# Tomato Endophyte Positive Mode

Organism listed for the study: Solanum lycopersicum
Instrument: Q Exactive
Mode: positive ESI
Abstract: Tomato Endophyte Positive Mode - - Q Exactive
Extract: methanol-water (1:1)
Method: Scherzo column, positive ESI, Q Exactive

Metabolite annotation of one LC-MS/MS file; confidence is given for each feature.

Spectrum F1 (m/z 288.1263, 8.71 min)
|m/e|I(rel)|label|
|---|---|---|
|71.086|0.13|C5H11+|
|81.070|0.15|C6H9+|
|86.990|0.17|C3H3OS+|
|88.039|0.14|C3H6NO2+|
|95.060|0.15||
|96.044|0.53|C5H6NO+|
|99.026|0.19|C5H7S+|
|99.081|0.20|C6H11O+|
|119.086|0.22|C9H11+|
|153.054|0.55||
|165.091|0.15|C10H13O2+|
|166.123|0.72|C10H16NO+|
|167.107|0.25|C10H15O2+|
|183.084|0.27|C10H15OS+|
|184.134|0.53|C10H18NO2+|
|202.090|0.20|C9H16NO2S+ loss of C4H6O2|
|224.110|0.17|C12H18NOS+ loss of CH2O2 + H2O|
|242.122|0.17|C12H20NO2S+ loss of CH2O2|
|244.180|0.22||
|270.116|0.12|C13H20NO3S+ loss of H2O|
|270.170|0.19||
|288.127|1.00|C13H22NO4S+ precursor|
Interpretation: Ion formula C13H22NO4S+; adduct and structure open. Confidence 0.95.

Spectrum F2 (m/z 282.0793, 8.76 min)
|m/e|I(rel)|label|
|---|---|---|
|88.039|0.06|C3H6NO2+|
|91.054|0.05|C7H7+|
|115.054|0.02||
|117.070|0.02||
|119.049|0.16|C8H7O+|
|132.081|0.04|C9H10N+|
|147.044|1.00|C9H7O2+|
|149.042|0.05|C9H9S+|
|161.060|0.03||
|165.037|0.04||
|175.021|0.06|C10H7OS+|
|178.086|0.05|C10H12NO2+|
|193.032|0.05|C10H9O2S+ loss of C3H7NO2|
|195.048|0.05|C10H11O2S+ loss of C3H5NO2|
|218.064|0.03||
|236.074|0.03||
|282.079|0.18|C13H16NO4S+ precursor|
Interpretation: Ion formula C13H16NO4S+; adduct and structure open. Confidence 0.98.

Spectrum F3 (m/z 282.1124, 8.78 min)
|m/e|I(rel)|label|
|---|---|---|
|88.039|0.05|C3H6NO2+|
|91.054|0.05|C7H7+|
|119.049|0.14|C8H7O+|
|132.081|0.03||
|147.044|1.00|C9H7O2+|
|149.042|0.03||
|165.037|0.03||
|175.021|0.03||
|178.086|0.04||
|193.032|0.05||
|195.048|0.04||
|218.064|0.03||
|282.111|0.03|C17H16NO3+ precursor|
Interpretation: Ion formula C17H16NO3+; adduct and structure open. Confidence 0.97.

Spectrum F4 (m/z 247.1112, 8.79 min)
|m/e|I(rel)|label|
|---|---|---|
|76.022|0.17|C2H6NS+|
|81.070|0.05|C6H9+|
|84.045|0.10|C4H6NO+|
|84.081|0.06|C5H10N+|
|85.011|0.19|C4H5S+|
|86.097|0.42|C5H12N+|
|88.022|0.19|C3H6NS+|
|93.070|0.07|C7H9+|
|98.097|0.06|C6H12N+|
|101.042|0.30|C5H9S+|
|102.037|0.17|C4H8NS+|
|110.097|0.05|C7H12N+|
|112.039|0.17|C5H6NO2+|
|116.017|0.38|C4H6NOS+|
|127.058|0.24|C7H11S+|
|130.050|0.18|C5H8NO3+|
|144.012|0.10|C5H6NO2S+|
|144.084|1.00|C7H14NS+|
|144.102|0.58|C7H14NO2+|
|162.022|0.52|C5H8NO3S+ loss of C5H11N|
|230.085|0.30|C10H16NO3S+ loss of NH3|
|247.111|0.96|C10H19N2O3S+ precursor|
Interpretation: Ion C10H19N2O3S+, likely [M+H]+ of C10H18N2O3S; structure open. Confidence 0.96.
Structure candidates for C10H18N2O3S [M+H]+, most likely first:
- CC(C)CC1NC(C(=O)NCC(=O)O)CS1: 41%
- CCCCC1NC(C(=O)NCC(=O)O)CS1 (in silico): 3%
- something else: 56%

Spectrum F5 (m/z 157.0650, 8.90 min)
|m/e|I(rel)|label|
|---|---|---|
|74.938|0.12||
|83.086|0.08||
|92.948|0.08||
|93.070|0.03||
|97.065|0.04||
|110.959|0.03||
|115.964|0.19||
|128.062|0.28|C10H8+•|
|129.070|1.00|C10H9+ loss of CO|
|133.975|0.13||
|142.078|0.06||
|145.065|0.05||
|155.061|0.02||
|157.065|0.69||
Interpretation: Ion formula C11H9O+; adduct and structure open. Confidence 0.97.
Structure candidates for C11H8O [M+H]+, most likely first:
- 1-Naphthaldehyde, O=Cc1cccc2ccccc12: 18%
- 2-Naphthaldehyde, O=Cc1ccc2ccccc2c1: 15%
- something else: 67%

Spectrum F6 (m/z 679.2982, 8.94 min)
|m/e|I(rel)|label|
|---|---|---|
|138.092|0.24|C8H12NO+|
|150.092|0.13|C9H12NO+|
|164.071|0.12|C9H10NO2+|
|166.087|0.49|C9H12NO2+|
|172.039|0.22|C10H6NO2+|
|204.066|1.00|C11H10NO3+|
|279.113|0.15|C17H15N2O2+|
|291.113|0.13|C18H15N2O2+|
|293.128|0.15|C18H17N2O2+|
|297.123|0.34|C17H17N2O3+|
|299.139|0.15|C17H19N2O3+|
|309.123|0.25|C18H17N2O3+|
|315.133|0.15|C17H19N2O4+|
|319.108|0.13|C19H15N2O3+|
|325.118|0.24|C18H17N2O4+|
|337.118|0.67|C19H17N2O4+|
|369.145|0.13|C20H21N2O5+|
|373.140|0.14|C19H21N2O6+|
|464.221|0.24||
|490.198|0.40|C27H28N3O6+|
|522.224|0.83|C28H32N3O7+|
|647.273|0.15|C34H39N4O9+ loss of CH4O|
Interpretation: Ion C35H43N4O10+, likely [M+H]+ of C35H42N4O10; structure open. Confidence 0.98.
Structure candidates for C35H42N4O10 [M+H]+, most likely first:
- Hv-NCC-1, COC(=O)C1C(=O)c2c([nH]c(Cc3[nH]c(C=O)c(C)c3CCO)c2C)C1c1[nH]c(CC2NC(=O)C(C(O)CO)=C2C)c(C)c1CCC(=O)O: 48%
- something else: 52%

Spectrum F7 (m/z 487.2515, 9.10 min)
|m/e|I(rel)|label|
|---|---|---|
|135.044|0.02||
|135.081|0.04||
|163.039|0.22|C9H7O3+|
|307.187|0.04||
|325.199|1.00|C16H30NaO5+|
|469.238|0.02||
|487.253|0.90|C22H40NaO10+ precursor|
Interpretation: Ion C22H40NaO10+, likely [M+Na]+ of C22H40O10; structure open. Confidence 0.96.

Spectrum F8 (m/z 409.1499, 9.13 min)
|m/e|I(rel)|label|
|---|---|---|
|81.034|0.15|C5H5O+|
|81.070|0.02||
|85.029|0.08|C4H5O2+|
|85.065|0.21|C5H9O+|
|89.039|0.04||
|97.029|0.13|C5H5O2+|
|99.044|0.03||
|109.029|0.12|C6H5O2+|
|117.034|0.04||
|127.039|0.14|C6H7O3+|
|135.044|0.13|C8H7O2+|
|145.029|0.12|C9H5O2+|
|145.049|0.04||
|163.039|1.00|C9H7O3+|
|229.107|0.14|C11H17O5+|
Interpretation: Ion formula C20H25O9+; adduct and structure open. Confidence 1.00.

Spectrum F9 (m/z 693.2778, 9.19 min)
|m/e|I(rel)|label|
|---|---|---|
|136.076|0.17|C8H10NO+|
|152.071|0.63|C8H10NO2+|
|163.039|0.24|C9H7O3+|
|166.086|0.45|C9H12NO2+|
|180.066|0.24|C9H10NO3+|
|190.050|0.18|C10H8NO3+|
|204.066|0.27|C11H10NO3+|
|279.112|0.19|C17H15N2O2+|
|281.128|0.16|C17H17N2O2+|
|285.124|0.18|C16H17N2O3+|
|293.129|0.21|C18H17N2O2+|
|297.124|0.26|C17H17N2O3+|
|299.139|0.17|C17H19N2O3+|
|309.124|0.25|C18H17N2O3+|
|311.103|0.21|C17H15N2O4+|
|329.112|0.16|C14H19NO8+•|
|337.118|1.00|C19H17N2O4+|
|476.182|0.21|C26H26N3O6+|
|478.199|0.67|C26H28N3O6+|
|504.177|0.69|C27H26N3O7+|
|536.202|0.59|C28H30N3O8+|
|661.255|0.31|C34H37N4O10+ loss of CH4O|
Interpretation: Ion C35H41N4O11+, likely [M+H]+ of C35H40N4O11; structure open. Confidence 0.91.

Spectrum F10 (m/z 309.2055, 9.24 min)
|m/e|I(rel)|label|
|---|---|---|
|79.055|0.18|C6H7+|
|81.034|0.11|C5H5O+|
|81.070|0.27|C6H9+|
|83.049|0.18|C5H7O+|
|91.054|0.18|C7H7+|
|93.070|0.17|C7H9+|
|95.049|0.10|C6H7O+|
|95.086|0.16|C7H11+|
|105.070|0.15|C8H9+|
|107.086|0.29|C8H11+|
|109.029|0.13|C6H5O2+|
|109.101|0.26|C8H13+|
|119.086|0.18|C9H11+|
|125.096|1.00|C8H13O+|
|131.086|0.11|C10H11+|
|133.101|0.19|C10H13+|
|135.080|0.13|C9H11O+|
|137.096|0.31|C9H13O+|
|165.091|0.18|C10H13O2+|
|273.185|0.20|C18H25O2+ loss of 2 H2O|
|291.195|0.33|C18H27O3+ loss of H2O|
|309.205|0.34|C18H29O4+ precursor|
Interpretation: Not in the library, but it fragments like FA 18:3;O offset by +13.9793 = +O -H2. That gives C18H28O4 ([M+H]+). The scaffold is a hypothesis.

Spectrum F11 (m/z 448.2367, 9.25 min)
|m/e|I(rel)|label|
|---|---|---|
|71.086|0.32|C5H11+|
|79.054|0.22|C6H7+|
|81.070|0.28|C6H9+|
|85.029|0.28|C4H5O2+|
|91.054|0.22|C7H7+|
|93.070|0.20|C7H9+|
|95.086|0.35|C7H11+|
|99.080|0.35|C6H11O+|
|107.086|0.43|C8H11+|
|109.101|0.51|C8H13+|
|119.086|0.23|C9H11+|
|122.027|0.69|C3H8NO2S+|
|126.037|0.22|C6H8NS+|
|151.112|0.18|C10H15O+|
|155.107|0.20|C9H15O2+|
|173.117|0.30|C9H17O3+|
|204.183|0.20||
|228.106|1.00|C11H18NO2S+|
|291.195|0.44|C18H27O3+|
|394.205|0.22|C21H32NO4S+ loss of 3 H2O|
|412.216|0.45|C21H34NO5S+ loss of 2 H2O|
|430.226|0.87|C21H36NO6S+ loss of H2O|
Interpretation: Ion C21H38NO7S+, likely [M+H]+ of C21H37NO7S; structure open. Confidence 0.89.

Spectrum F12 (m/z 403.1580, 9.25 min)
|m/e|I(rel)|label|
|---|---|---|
|109.028|0.02||
|155.105|0.01||
|227.054|0.01||
|271.043|0.01||
|317.157|0.10|C13H26NaO7+ loss of C3H2O3|
|341.157|0.02||
|359.168|0.53|C15H28NaO8+ loss of CO2|
|403.158|1.00|C16H28NaO10+ precursor|
Interpretation: Ion C16H28NaO10+, likely [M+Na]+ of C16H28O10; structure open. Confidence 0.99.

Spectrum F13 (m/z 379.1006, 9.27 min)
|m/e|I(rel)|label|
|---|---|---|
|81.070|0.02|C6H9+|
|83.049|0.02|C5H7O+|
|91.055|0.02|C7H7+|
|93.070|0.01||
|95.086|0.02|C7H11+|
|105.070|0.02|C8H9+|
|107.086|0.02|C8H11+|
|119.086|0.01|C9H11+|
|131.085|0.02|C10H11+|
|135.081|0.02|C9H11O+|
|163.076|0.03|C10H11O2+|
|177.055|0.02|C10H9O3+|
|201.127|0.03||
|227.052|0.02|C8H12NaO6+|
|229.122|0.03||
|247.134|0.02||
|271.043|0.03|C9H12NaO8+|
|293.101|0.05|C13H18NaO6+ loss of C3H2O3|
|317.100|0.02|C15H18NaO6+ loss of CH2O3|
|335.110|0.35|C15H20NaO7+ loss of CO2|
|361.173|0.03||
|379.101|1.00|C16H20NaO9+ precursor|
Interpretation: Ion C16H20NaO9+, likely [M+Na]+ of C16H20O9; structure open. Confidence 0.96.
Structure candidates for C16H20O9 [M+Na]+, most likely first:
- O=C(O)CC(=O)OCC1OC(OCc2ccccc2)C(O)C(O)C1O: 19%
- Cc1ccc(OC2OC(COC(=O)CC(=O)O)C(O)C(O)C2O)cc1 (in silico): 5%
- something else: 76%

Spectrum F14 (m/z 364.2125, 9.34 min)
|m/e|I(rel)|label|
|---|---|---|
|79.054|0.03||
|81.070|0.05|C6H9+|
|91.054|0.05|C7H7+|
|103.054|0.03||
|105.070|0.07|C8H9+|
|118.065|0.03||
|119.073|0.09||
|120.081|0.21|C8H10N+|
|130.065|0.07|C9H8N+|
|132.081|0.04||
|144.081|0.03||
|152.057|0.24||
|156.081|0.07|C11H10N+|
|256.133|0.04||
|268.170|0.12|C18H22NO+ loss of C2H8O4|
|274.144|0.03||
|286.180|0.47|C18H24NO2+ loss of C2H6O3|
|300.195|0.04|C19H26NO2+ loss of CH2O2 + H2O|
|304.190|0.15|C18H26NO3+ loss of C2H4O2|
|318.207|1.00|C19H28NO3+ loss of CH2O2|
|346.165|0.07||
|364.213|0.31|C20H30NO5+ precursor|
Interpretation: Ion C20H30NO5+, likely [M+H]+ of C20H29NO5; structure open. Likely class: Carboxylic acids and derivatives. Confidence 0.97.

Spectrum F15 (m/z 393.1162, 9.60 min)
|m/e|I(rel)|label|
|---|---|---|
|81.070|0.02|C6H9+|
|85.029|0.01||
|91.054|0.01||
|93.070|0.01||
|95.086|0.01||
|105.070|0.02|C8H9+|
|107.086|0.01||
|109.028|0.01||
|119.086|0.01||
|120.081|0.01||
|127.039|0.01||
|149.023|0.02|C8H5O3+|
|163.039|0.04|C9H7O3+|
|231.011|0.06|C6H8NaO8+|
|268.183|0.01||
|271.043|0.02|C9H12NaO8+|
|307.115|0.06|C14H20NaO6+ loss of C3H2O3|
|331.114|0.02|C16H20NaO6+ loss of CH2O3|
|349.127|0.38|C16H22NaO7+ loss of CO2|
|393.116|1.00|C17H22NaO9+ precursor|
Interpretation: Ion C17H22NaO9+, likely [M+Na]+ of C17H22O9; structure open. Confidence 0.93.

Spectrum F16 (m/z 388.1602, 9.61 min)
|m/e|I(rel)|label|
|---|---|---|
|81.034|0.12|C5H5O+|
|81.070|0.03||
|85.029|0.73|C4H5O2+|
|87.008|0.26|C3H3O3+|
|97.029|0.26|C5H5O2+|
|99.044|0.13|C5H7O2+|
|105.018|0.65|C3H5O4+|
|105.070|0.09|C8H9+|
|109.028|0.22|C6H5O2+|
|127.039|0.57|C6H7O3+|
|145.050|0.23|C6H9O4+|
|155.086|0.06|C12H11+|
|159.029|0.13|C6H7O5+|
|182.073|0.03||
|183.081|0.06|C13H11O+|
|213.040|0.04|C9H9O6+|
|227.070|0.24|C14H11O3+|
|231.050|0.18|C9H11O7+|
|249.060|0.05|C9H13O8+|
|257.081|1.00|C15H13O4+|
|271.120|0.04||
|299.114|0.06|C14H19O7+ loss of C3H7NO2|
Interpretation: Ion C17H26NO9+, likely [M+NH4]+ of C17H22O9; structure open. Likely class: Organooxygen compounds. Confidence 0.95.
Structure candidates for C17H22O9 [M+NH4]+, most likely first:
- O=C(O)CC(=O)OCC1OC(OCCc2ccccc2)C(O)C(O)C1O (in silico): 15%
- something else: 85%

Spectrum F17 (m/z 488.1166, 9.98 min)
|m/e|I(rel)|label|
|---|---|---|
|81.070|0.03|C6H9+|
|163.039|0.02||
|203.054|0.03|C6H12NaO6+|
|209.079|0.01||
|222.052|0.01||
|227.054|0.01||
|240.064|0.11|C12H11NNaO3+|
|245.063|0.18|C8H14NaO7+|
|271.043|0.02||
|289.053|0.24|C9H14NaO9+|
|402.117|0.15|C18H21NNaO8+ loss of C3H2O3|
|419.178|0.03||
|444.127|0.60|C20H23NNaO9+ loss of CO2|
|470.240|0.01||
|488.117|1.00|C21H23NNaO11+ precursor|
Interpretation: Ion C21H23NNaO11+, likely [M+Na]+ of C21H23NO11; structure open. Confidence 0.92.

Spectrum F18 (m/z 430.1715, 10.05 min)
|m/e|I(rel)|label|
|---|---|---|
|73.029|0.10|C3H5O2+|
|81.034|0.28|C5H5O+|
|81.070|0.06||
|85.029|1.00|C4H5O2+|
|87.008|0.26|C3H3O3+|
|97.029|0.46|C5H5O2+|
|97.101|0.07||
|99.044|0.22|C5H7O2+|
|105.018|0.42|C3H5O4+|
|108.044|0.11|C6H6NO+|
|109.029|0.43|C6H5O2+|
|126.055|0.07|C6H8NO2+|
|127.039|0.95|C6H7O3+|
|129.019|0.06|C5H5O4+|
|145.050|0.35|C6H9O4+|
|147.029|0.07|C5H7O5+|
|159.029|0.35|C6H7O5+|
|231.051|0.16|C9H11O7+|
|242.121|0.07||
|268.137|0.06||
|314.141|0.09||
|412.217|0.16||
Interpretation: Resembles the [M+NH4]+ spectrum of a known compound (Cc1cc(OC2OC(COC(=O)CC(=O)O)C(O)C(O)C2O)c(C(C)C)cc1O, m/z 432.1864); the precursor differs by -H2. Ion C19H28NO10+, neutral C19H24O10. The link is tentative.

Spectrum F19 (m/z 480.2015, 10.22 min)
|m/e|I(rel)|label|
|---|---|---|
|76.022|0.08|C2H6NS+|
|81.070|0.03||
|83.086|0.03||
|84.045|0.09|C4H6NO+|
|86.990|0.09|C3H3OS+|
|109.101|0.50|C8H13+|
|116.017|0.48|C4H6NOS+|
|127.112|0.23|C8H15O+|
|129.065|0.04|C5H9N2O2+|
|130.050|0.03||
|142.032|0.04||
|144.012|0.28|C5H6NO2S+|
|162.022|1.00|C5H8NO3S+|
|185.100|0.05|C10H17OS+|
|231.105|0.16|C11H19O3S+|
|248.132|0.13|C11H22NO3S+|
|288.126|0.03||
|334.132|0.28|C14H24NO6S+|
|351.159|0.14|C14H27N2O6S+|
|382.128|0.05|C13H24N3O8S+ loss of C6H10O|
|405.170|0.09|C17H29N2O7S+ loss of C2H5NO2|
|447.347|0.06||
Interpretation: Ion C19H34N3O9S+, likely [M+H]+ of C19H33N3O9S; structure open. Confidence 0.97.
Structure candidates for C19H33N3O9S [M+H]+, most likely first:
- CCCCCCC(SCC(NC(=O)CCC(N)C(=O)O)C(=O)NCC(=O)O)C(O)C(=O)O (in silico): 11%
- NC(CCC(=O)NC(CSC(CCCCCCO)CC(=O)O)C(=O)NCC(=O)O)C(=O)O (in silico): 4%
- something else: 85%

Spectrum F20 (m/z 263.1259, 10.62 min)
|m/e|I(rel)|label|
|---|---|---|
|79.054|0.06|C6H7+|
|81.070|0.09|C6H9+|
|91.054|0.07|C7H7+|
|93.070|0.05|C7H9+|
|95.086|0.07|C7H11+|
|105.070|0.06|C8H9+|
|107.086|0.08|C8H11+|
|109.101|0.05|C8H13+|
|119.086|0.06|C9H11+|
|121.101|0.06|C9H13+|
|125.023|0.05|C6H5O3+|
|133.101|0.05|C10H13+|
|137.079|0.07||
|143.034|0.04|C6H7O4+|
|145.101|0.04|C11H13+|
|147.117|0.04|C11H15+|
|173.096|0.11|C12H13O+ loss of CH7NaO3|
|189.056|0.06||
|217.036|0.07||
|245.117|0.03||
|245.226|0.04||
|263.126|1.00|C13H20NaO4+ precursor|
Interpretation: Ion formula C13H20NaO4+; adduct and structure open. Another ion of the same compound would help confirm this. Confidence 0.98.

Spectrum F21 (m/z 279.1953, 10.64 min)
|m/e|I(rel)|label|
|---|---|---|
|71.086|0.13|C5H11+|
|79.054|0.26|C6H7+|
|81.070|1.00|C6H9+|
|91.054|0.11|C7H7+|
|93.070|0.22|C7H9+|
|95.049|0.48|C6H7O+|
|95.086|0.89|C7H11+|
|107.086|0.25|C8H11+|
|109.101|0.38|C8H13+|
|121.101|0.15|C9H13+|
|123.081|0.13|C8H11O+|
|123.117|0.14|C9H15+|
|131.086|0.13|C10H11+|
|135.081|0.15|C9H11O+|
|135.117|0.16|C10H15+|
|151.112|0.28|C10H15O+|
|153.092|0.13|C9H13O2+|
|163.112|0.22|C11H15O+|
|219.057|0.30||
|223.133|0.19|C13H19O3+ loss of C4H8|
|261.185|0.26|C17H25O2+ loss of H2O|
|279.195|0.93|C17H27O3+ precursor|
Interpretation: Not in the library, but it fragments like FA 18:4 offset by +1.9793 = +O -CH2. Formula C17H26O3, [M+H]+. The link is tentative.

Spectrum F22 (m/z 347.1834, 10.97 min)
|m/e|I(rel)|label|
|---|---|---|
|76.022|0.13||
|81.070|0.11|C6H9+|
|91.054|0.08|C7H7+|
|93.070|0.10|C7H9+|
|95.085|0.09|C7H11+|
|105.070|0.10|C8H9+|
|107.086|0.08|C8H11+|
|109.101|0.28|C8H13+|
|116.016|0.07||
|119.086|0.07|C9H11+|
|121.065|0.07|C8H9O+|
|131.086|0.05|C10H11+|
|133.101|0.08|C10H13+|
|135.080|0.03|C9H11O+|
|136.062|0.03||
|144.012|0.03||
|162.023|0.14||
|179.049|0.10||
|261.146|0.29|C14H22NaO3+ loss of C4H6O2|
|273.185|0.06|C18H25O2+ loss of H3NaO3|
|287.145|0.05||
|347.184|1.00|C18H28NaO5+ precursor|
Interpretation: Ion C18H28NaO5+, likely [M+Na]+ of C18H28O5; structure open. Confidence 0.91.

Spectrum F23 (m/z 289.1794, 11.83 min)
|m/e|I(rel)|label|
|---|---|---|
|79.054|0.07|C6H7+|
|81.070|0.05|C6H9+|
|91.054|0.07|C7H7+|
|93.070|0.04|C7H9+|
|105.070|0.05|C8H9+|
|107.049|0.05|C7H7O+|
|107.086|0.04||
|117.070|0.04|C9H9+|
|119.086|0.09|C9H11+|
|121.065|0.04|C8H9O+|
|131.086|0.04|C10H11+|
|135.081|0.07|C9H11O+|
|145.065|0.04|C10H9O+|
|147.081|0.05|C10H11O+|
|159.081|0.24|C11H11O+|
|160.089|0.04||
|161.096|0.03|C11H13O+|
|215.144|0.04|C15H19O+ loss of C3H6O2|
|233.154|0.08||
|253.159|0.04|C18H21O+ loss of 2 H2O|
|271.169|0.18|C18H23O2+ loss of H2O|
|289.180|1.00|C18H25O3+ precursor|
Interpretation: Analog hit: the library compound | CCCCC=CC=CC1=C(C=CCCCCC(=O)O)CCC1=O | [M+H]+ | delta -28.0313 | -C2H4. Formula C18H24O3, [M+H]+. The formula is firmer than the structure.

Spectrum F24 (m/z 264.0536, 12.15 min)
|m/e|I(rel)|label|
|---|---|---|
|81.070|0.03||
|86.990|0.04||
|95.086|0.03||
|100.039|0.06|C4H6NO2+|
|105.000|0.04|C3H5O2S+|
|112.022|0.17|C5H6NS+|
|114.055|0.02||
|128.034|0.07|C5H6NO3+|
|140.017|0.21|C6H6NOS+|
|158.027|0.13|C6H8NO2S+|
|186.022|1.00|C7H8NO3S+ loss of C2H6O3|
|218.049|0.32|C8H12NO4S+ loss of CH2O2|
|232.028|0.03||
|264.054|0.10|C9H14NO6S+ precursor|
Interpretation: Ion C9H14NO6S+, likely [M+H]+ of C9H13NO6S; structure open. Likely class: Carboxylic acids and derivatives. Confidence 0.96.

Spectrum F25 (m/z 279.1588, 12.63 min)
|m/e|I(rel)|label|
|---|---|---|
|79.055|0.04|C6H7+|
|81.070|0.13|C6H9+|
|93.070|0.04|C7H9+|
|95.049|0.08|C6H7O+|
|95.086|0.13|C7H11+|
|97.065|0.02||
|107.086|0.05|C8H11+|
|109.065|0.04||
|109.101|0.10|C8H13+|
|119.086|0.03||
|121.102|0.03||
|123.081|0.04||
|123.117|0.04|C9H15+|
|133.102|0.02||
|135.081|0.03||
|135.117|0.02||
|137.096|0.03||
|149.024|1.00|C8H5O3+|
|219.057|0.11||
|279.158|0.11|C16H23O4+ precursor|
Interpretation: Ion C16H23O4+, likely [M+H]+ of C16H22O4; structure open. Confidence 0.86.
Structure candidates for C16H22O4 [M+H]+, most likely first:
- Dibutyl phthalate, CCCCOC(=O)c1ccccc1C(=O)OCCCC: 20%
- Diisobutyl phthalate, CC(C)COC(=O)c1ccccc1C(=O)OCC(C)C: 9%
- MEHP, CCCCC(CC)COC(=O)c1ccccc1C(=O)O: 7%
- Octyl hydrogen phthalate, CCCCCCCCOC(=O)c1ccccc1C(=O)O: 5%
- di-sec-butyl phthalate, CCC(C)OC(=O)c1ccccc1C(=O)OC(C)CC: 3%
- something else: 56%
